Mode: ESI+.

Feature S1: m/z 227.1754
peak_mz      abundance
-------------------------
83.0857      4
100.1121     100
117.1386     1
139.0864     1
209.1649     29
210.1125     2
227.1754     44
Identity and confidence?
Composition C12H23N2O2+; not identified further. Confidence 1.00. RT 3.4 min.
Fragment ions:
m/z 83.0857 C6H11+ (loss of C6H12N2O2)
m/z 100.1121 C6H14N+ (loss of C6H9NO2)
m/z 209.1649 C12H21N2O+ (loss of H2O)
m/z 227.1754 C12H23N2O2+ precursor

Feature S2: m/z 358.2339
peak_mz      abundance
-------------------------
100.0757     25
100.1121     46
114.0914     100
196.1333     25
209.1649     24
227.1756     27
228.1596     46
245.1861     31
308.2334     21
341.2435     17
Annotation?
Best ion formula, uncertain: C17H32N3O5+. Confidence 0.82. RT 3.4 min.
Fragment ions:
m/z 100.0757 C5H10NO+
m/z 100.1121 C6H14N+
m/z 114.0914 C6H12NO+
m/z 196.1333 C11H18NO2+ (loss of C6H14N2O3)
m/z 209.1649 C12H21N2O+ (loss of C5H11NO4)
m/z 227.1756 C12H23N2O2+ (loss of C5H9NO3)
m/z 228.1596 C12H22NO3+ (loss of C5H10N2O2)
m/z 245.1861 C12H25N2O3+ (loss of C5H7NO2)

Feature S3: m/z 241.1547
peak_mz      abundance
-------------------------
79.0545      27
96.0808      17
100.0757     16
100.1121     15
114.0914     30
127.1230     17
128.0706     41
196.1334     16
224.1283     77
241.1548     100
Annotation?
Composition C12H21N2O3+; not identified further. Confidence 0.97. RT 3.3 min.
Fragment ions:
m/z 79.0545 C6H7+ (loss of C6H14N2O3)
m/z 96.0808 C6H10N+ (loss of C6H11NO3)
m/z 100.0757 C5H10NO+ (loss of C7H11NO2)
m/z 100.1121 C6H14N+ (loss of C6H7NO3)
m/z 114.0914 C6H12NO+ (loss of C6H9NO2)
m/z 127.1230 C7H15N2+ (loss of C5H6O3)
m/z 128.0706 C6H10NO2+ (loss of C6H11NO)
m/z 196.1334 C11H18NO2+ (loss of CH3NO)
m/z 224.1283 C12H18NO3+ (loss of NH3)
m/z 241.1548 C12H21N2O3+ precursor

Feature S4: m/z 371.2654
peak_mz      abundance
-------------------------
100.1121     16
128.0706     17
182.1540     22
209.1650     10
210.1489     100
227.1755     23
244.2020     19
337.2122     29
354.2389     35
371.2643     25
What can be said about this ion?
Composition C18H35N4O4+; not identified further. Confidence 1.00. RT 3.4 min.
Fragment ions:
m/z 100.1121 C6H14N+
m/z 128.0706 C6H10NO2+
m/z 182.1540 C11H20NO+ (loss of C7H15N3O3)
m/z 209.1650 C12H21N2O+ (loss of C6H14N2O3)
m/z 210.1489 C12H20NO2+ (loss of C6H15N3O2)
m/z 227.1755 C12H23N2O2+ (loss of C6H12N2O2)
m/z 244.2020 C12H26N3O2+ (loss of C6H9NO2)
m/z 354.2389 C18H32N3O4+ (loss of NH3)
m/z 371.2643 C18H35N4O4+ precursor

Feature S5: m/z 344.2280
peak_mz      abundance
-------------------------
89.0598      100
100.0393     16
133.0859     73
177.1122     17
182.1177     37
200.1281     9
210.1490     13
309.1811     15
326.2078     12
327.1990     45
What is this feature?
Composition C14H34NO8+; not identified further. Confidence 0.91. RT 3.4 min.
Fragment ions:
m/z 89.0598 C4H9O2+
m/z 133.0859 C6H13O3+
m/z 177.1122 C8H17O4+ (loss of C6H17NO4)
m/z 182.1177 C10H16NO2+ (loss of C4H18O6)
m/z 210.1490 C12H20NO2+ (loss of C2H14O6)

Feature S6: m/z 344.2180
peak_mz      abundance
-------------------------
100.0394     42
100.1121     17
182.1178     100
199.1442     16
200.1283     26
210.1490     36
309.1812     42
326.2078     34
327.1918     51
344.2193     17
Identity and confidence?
Likely formula C16H29N3O5 ([M+H]+, ion C16H30N3O5+). Confidence 0.95. RT 3.5 min.
Fragment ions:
m/z 100.0394 C4H6NO2+
m/z 100.1121 C6H14N+
m/z 182.1178 C10H16NO2+ (loss of C6H14N2O3)
m/z 199.1442 C10H19N2O2+ (loss of C6H11NO3)
m/z 200.1283 C10H18NO3+ (loss of C6H12N2O2)
m/z 210.1490 C12H20NO2+ (loss of C4H10N2O3)
m/z 309.1812 C16H25N2O4+ (loss of H2O + NH3)
m/z 326.2078 C16H28N3O4+ (loss of H2O)
m/z 327.1918 C16H27N2O5+ (loss of NH3)
m/z 344.2193 C16H30N3O5+ precursor

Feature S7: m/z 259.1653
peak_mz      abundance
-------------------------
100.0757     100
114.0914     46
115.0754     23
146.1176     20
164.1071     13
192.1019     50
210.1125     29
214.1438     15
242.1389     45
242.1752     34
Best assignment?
Likely formula C12H22N2O4 ([M+H]+, ion C12H23N2O4+). Confidence 0.88. RT 3.5 min.
Fragment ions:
m/z 100.0757 C5H10NO+ (loss of C7H13NO3)
m/z 114.0914 C6H12NO+ (loss of C6H11NO3)
m/z 115.0754 C6H11O2+ (loss of C6H12N2O2)
m/z 146.1176 C7H16NO2+ (loss of C5H7NO2)
m/z 164.1071 C10H14NO+ (loss of C2H9NO3)
m/z 192.1019 C11H14NO2+ (loss of CH9NO2)
m/z 210.1125 C11H16NO3+ (loss of CH7NO)
m/z 214.1438 C11H20NO3+ (loss of CH3NO)
m/z 242.1389 C12H20NO4+ (loss of NH3)

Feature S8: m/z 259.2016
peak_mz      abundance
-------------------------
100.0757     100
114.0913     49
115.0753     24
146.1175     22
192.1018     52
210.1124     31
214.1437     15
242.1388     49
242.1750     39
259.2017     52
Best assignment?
Likely formula C13H26N2O3 ([M+H]+, ion C13H27N2O3+). Likely class: Fatty Acyls. Confidence 0.96. RT 3.5 min.
Fragment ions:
m/z 100.0757 C5H10NO+ (loss of C8H17NO2)
m/z 114.0913 C6H12NO+ (loss of C7H15NO2)
m/z 115.0753 C6H11O2+ (loss of C7H16N2O)
m/z 146.1175 C7H16NO2+ (loss of C6H11NO)
m/z 214.1437 C11H20NO3+ (loss of C2H7N)
m/z 242.1750 C13H24NO3+ (loss of NH3)
m/z 259.2017 C13H27N2O3+ precursor

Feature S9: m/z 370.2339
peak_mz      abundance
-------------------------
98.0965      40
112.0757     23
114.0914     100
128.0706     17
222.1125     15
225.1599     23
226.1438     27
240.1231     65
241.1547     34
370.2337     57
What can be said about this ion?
Best ion formula, uncertain: C18H32N3O5+. Confidence 0.90. RT 3.4 min.
Fragment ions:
m/z 98.0965 C6H12N+
m/z 112.0757 C6H10NO+
m/z 114.0914 C6H12NO+
m/z 128.0706 C6H10NO2+
m/z 222.1125 C12H16NO3+ (loss of C6H16N2O2)
m/z 225.1599 C12H21N2O2+ (loss of C6H11NO3)
m/z 226.1438 C12H20NO3+ (loss of C6H12N2O2)
m/z 240.1231 C12H18NO4+ (loss of C6H14N2O)
m/z 241.1547 C12H21N2O3+ (loss of C6H11NO2)
m/z 370.2337 C18H32N3O5+ precursor

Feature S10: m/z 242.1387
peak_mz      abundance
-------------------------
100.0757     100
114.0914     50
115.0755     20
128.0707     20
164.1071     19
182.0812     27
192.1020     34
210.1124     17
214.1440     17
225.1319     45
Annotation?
Composition C12H20NO4+; not identified further. Confidence 1.00. RT 3.4 min.
Fragment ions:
m/z 100.0757 C5H10NO+ (loss of C7H10O3)
m/z 114.0914 C6H12NO+ (loss of C6H8O3)
m/z 115.0755 C6H11O2+ (loss of C6H9NO2)
m/z 128.0707 C6H10NO2+ (loss of C6H10O2)
m/z 164.1071 C10H14NO+ (loss of C2H6O3)
m/z 182.0812 C9H12NO3+ (loss of C3H8O)
m/z 192.1020 C11H14NO2+ (loss of CH6O2)
m/z 210.1124 C11H16NO3+ (loss of CH4O)
m/z 214.1440 C11H20NO3+ (loss of CO)

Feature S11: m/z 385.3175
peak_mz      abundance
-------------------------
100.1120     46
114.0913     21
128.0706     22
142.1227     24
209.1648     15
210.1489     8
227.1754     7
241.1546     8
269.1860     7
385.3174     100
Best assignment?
Likely formula C20H40N4O3 ([M+H]+, ion C20H41N4O3+). Likely class: Carboxylic acids and derivatives. Confidence 0.95. RT 3.4 min.
Fragment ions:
m/z 100.1120 C6H14N+
m/z 114.0913 C6H12NO+
m/z 128.0706 C6H10NO2+
m/z 142.1227 C8H16NO+
m/z 209.1648 C12H21N2O+ (loss of C8H20N2O2)
m/z 210.1489 C12H20NO2+ (loss of C8H21N3O)
m/z 227.1754 C12H23N2O2+ (loss of C8H18N2O)
m/z 241.1546 C12H21N2O3+ (loss of C8H20N2)
m/z 269.1860 C14H25N2O3+ (loss of C6H16N2)
m/z 385.3174 C20H41N4O3+ precursor
Structure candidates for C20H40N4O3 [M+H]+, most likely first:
CC(=O)NCCCCCCNC(=O)CCCCC(=O)NCCCCCCN (in silico): 0.19
not listed: 0.81

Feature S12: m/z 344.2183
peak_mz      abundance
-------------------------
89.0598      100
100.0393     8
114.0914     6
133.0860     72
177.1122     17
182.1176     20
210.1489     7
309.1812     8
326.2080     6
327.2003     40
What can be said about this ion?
Composition C16H30N3O5+; not identified further. Confidence 0.95. RT 3.4 min.
Fragment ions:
m/z 89.0598 C4H9O2+
m/z 100.0393 C4H6NO2+
m/z 114.0914 C6H12NO+
m/z 133.0860 C6H13O3+
m/z 177.1122 C8H17O4+ (loss of C8H13N3O)
m/z 182.1176 C10H16NO2+ (loss of C6H14N2O3)
m/z 210.1489 C12H20NO2+ (loss of C4H10N2O3)
m/z 309.1812 C16H25N2O4+ (loss of H2O + NH3)
m/z 326.2080 C16H28N3O4+ (loss of H2O)

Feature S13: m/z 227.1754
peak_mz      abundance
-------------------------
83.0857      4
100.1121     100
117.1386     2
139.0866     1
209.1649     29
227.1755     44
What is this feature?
Composition C12H23N2O2+; not identified further. Confidence 1.00. RT 3.3 min.
Fragment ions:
m/z 83.0857 C6H11+ (loss of C6H12N2O2)
m/z 100.1121 C6H14N+ (loss of C6H9NO2)
m/z 209.1649 C12H21N2O+ (loss of H2O)
m/z 227.1755 C12H23N2O2+ precursor

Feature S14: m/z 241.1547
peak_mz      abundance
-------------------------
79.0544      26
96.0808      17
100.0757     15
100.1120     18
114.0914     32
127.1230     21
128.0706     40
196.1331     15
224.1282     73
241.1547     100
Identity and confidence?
Composition C12H21N2O3+; not identified further. Confidence 0.97. RT 3.4 min.
Fragment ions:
m/z 79.0544 C6H7+ (loss of C6H14N2O3)
m/z 96.0808 C6H10N+ (loss of C6H11NO3)
m/z 100.0757 C5H10NO+ (loss of C7H11NO2)
m/z 100.1120 C6H14N+ (loss of C6H7NO3)
m/z 114.0914 C6H12NO+ (loss of C6H9NO2)
m/z 127.1230 C7H15N2+ (loss of C5H6O3)
m/z 128.0706 C6H10NO2+ (loss of C6H11NO)
m/z 196.1331 C11H18NO2+ (loss of CH3NO)
m/z 224.1282 C12H18NO3+ (loss of NH3)
m/z 241.1547 C12H21N2O3+ precursor

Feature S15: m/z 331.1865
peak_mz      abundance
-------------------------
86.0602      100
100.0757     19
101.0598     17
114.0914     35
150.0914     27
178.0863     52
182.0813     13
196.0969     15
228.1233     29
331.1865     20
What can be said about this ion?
Likely formula C15H26N2O6 ([M+H]+, ion C15H27N2O6+). Likely class: Carboxylic acids and derivatives. Confidence 0.96. RT 3.4 min.
Fragment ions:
m/z 86.0602 C4H8NO+
m/z 100.0757 C5H10NO+
m/z 101.0598 C5H9O2+
m/z 114.0914 C6H12NO+
m/z 150.0914 C9H12NO+ (loss of C6H15NO5)
m/z 178.0863 C10H12NO2+ (loss of C5H15NO4)
m/z 182.0813 C9H12NO3+ (loss of C6H15NO3)
m/z 196.0969 C10H14NO3+ (loss of C5H13NO3)
m/z 228.1233 C11H18NO4+ (loss of C4H9NO2)
m/z 331.1865 C15H27N2O6+ precursor
Structure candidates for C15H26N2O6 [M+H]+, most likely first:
O=C(O)CCCNC(=O)CCCCCC(=O)NCCCC(=O)O: 0.10
not listed: 0.90

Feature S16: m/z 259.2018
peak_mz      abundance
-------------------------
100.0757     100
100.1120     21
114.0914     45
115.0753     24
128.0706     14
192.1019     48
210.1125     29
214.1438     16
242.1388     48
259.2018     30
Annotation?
Likely formula C13H26N2O3 ([M+H]+, ion C13H27N2O3+). Likely class: Fatty Acyls. Confidence 0.94. RT 3.4 min.
Fragment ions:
m/z 100.0757 C5H10NO+ (loss of C8H17NO2)
m/z 100.1120 C6H14N+ (loss of C7H13NO3)
m/z 114.0914 C6H12NO+ (loss of C7H15NO2)
m/z 115.0753 C6H11O2+ (loss of C7H16N2O)
m/z 128.0706 C6H10NO2+ (loss of C7H17NO)
m/z 214.1438 C11H20NO3+ (loss of C2H7N)
m/z 259.2018 C13H27N2O3+ precursor

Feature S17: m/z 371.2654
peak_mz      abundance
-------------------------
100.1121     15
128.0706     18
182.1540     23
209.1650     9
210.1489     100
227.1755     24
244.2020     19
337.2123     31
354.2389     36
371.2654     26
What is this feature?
Composition C18H35N4O4+; not identified further. Confidence 1.00. RT 3.5 min.
Fragment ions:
m/z 100.1121 C6H14N+
m/z 128.0706 C6H10NO2+
m/z 182.1540 C11H20NO+ (loss of C7H15N3O3)
m/z 209.1650 C12H21N2O+ (loss of C6H14N2O3)
m/z 210.1489 C12H20NO2+ (loss of C6H15N3O2)
m/z 227.1755 C12H23N2O2+ (loss of C6H12N2O2)
m/z 244.2020 C12H26N3O2+ (loss of C6H9NO2)
m/z 354.2389 C18H32N3O4+ (loss of NH3)
m/z 371.2654 C18H35N4O4+ precursor

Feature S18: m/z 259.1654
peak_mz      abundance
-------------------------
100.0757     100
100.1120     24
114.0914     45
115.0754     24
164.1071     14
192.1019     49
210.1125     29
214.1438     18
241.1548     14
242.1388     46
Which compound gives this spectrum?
Likely formula C12H22N2O4 ([M+H]+, ion C12H23N2O4+). Confidence 0.99. RT 3.4 min.
Fragment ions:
m/z 100.0757 C5H10NO+ (loss of C7H13NO3)
m/z 100.1120 C6H14N+ (loss of C6H9NO4)
m/z 114.0914 C6H12NO+ (loss of C6H11NO3)
m/z 115.0754 C6H11O2+ (loss of C6H12N2O2)
m/z 164.1071 C10H14NO+ (loss of C2H9NO3)
m/z 192.1019 C11H14NO2+ (loss of CH9NO2)
m/z 210.1125 C11H16NO3+ (loss of CH7NO)
m/z 214.1438 C11H20NO3+ (loss of CH3NO)
m/z 241.1548 C12H21N2O3+ (loss of H2O)
m/z 242.1388 C12H20NO4+ (loss of NH3)

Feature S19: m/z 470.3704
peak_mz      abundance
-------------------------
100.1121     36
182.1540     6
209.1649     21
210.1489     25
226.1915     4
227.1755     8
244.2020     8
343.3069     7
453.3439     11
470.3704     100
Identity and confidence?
Likely formula C24H47N5O4 ([M+H]+, ion C24H48N5O4+). Confidence 0.99. RT 3.4 min.
Fragment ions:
m/z 100.1121 C6H14N+
m/z 182.1540 C11H20NO+
m/z 209.1649 C12H21N2O+
m/z 210.1489 C12H20NO2+
m/z 226.1915 C12H24N3O+
m/z 227.1755 C12H23N2O2+
m/z 244.2020 C12H26N3O2+
m/z 343.3069 C18H39N4O2+ (loss of C6H9NO2)
m/z 453.3439 C24H45N4O4+ (loss of NH3)
m/z 470.3704 C24H48N5O4+ precursor

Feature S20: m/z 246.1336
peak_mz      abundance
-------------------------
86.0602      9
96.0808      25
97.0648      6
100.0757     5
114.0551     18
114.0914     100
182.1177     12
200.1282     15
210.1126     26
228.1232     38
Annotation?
Likely formula C11H19NO5 ([M+H]+, ion C11H20NO5+). Likely class: Fatty Acyls. Confidence 1.00. RT 3.3 min.
Fragment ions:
m/z 86.0602 C4H8NO+ (loss of C7H12O4)
m/z 96.0808 C6H10N+ (loss of C5H10O5)
m/z 97.0648 C6H9O+ (loss of C5H11NO4)
m/z 100.0757 C5H10NO+ (loss of C6H10O4)
m/z 114.0551 C5H8NO2+ (loss of C6H12O3)
m/z 114.0914 C6H12NO+ (loss of C5H8O4)
m/z 182.1177 C10H16NO2+ (loss of CH2O2 + H2O)
m/z 200.1282 C10H18NO3+ (loss of CH2O2)
m/z 210.1126 C11H16NO3+ (loss of 2 H2O)
m/z 228.1232 C11H18NO4+ (loss of H2O)
Structure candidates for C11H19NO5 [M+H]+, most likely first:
6-(4-carboxybutanoylamino)hexanoic acid, O=C(O)CCCCCNC(=O)CCCC(=O)O (in silico): 0.19
not listed: 0.81

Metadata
Source given for the study: environmental samples
MS platform: Q Exactive
Study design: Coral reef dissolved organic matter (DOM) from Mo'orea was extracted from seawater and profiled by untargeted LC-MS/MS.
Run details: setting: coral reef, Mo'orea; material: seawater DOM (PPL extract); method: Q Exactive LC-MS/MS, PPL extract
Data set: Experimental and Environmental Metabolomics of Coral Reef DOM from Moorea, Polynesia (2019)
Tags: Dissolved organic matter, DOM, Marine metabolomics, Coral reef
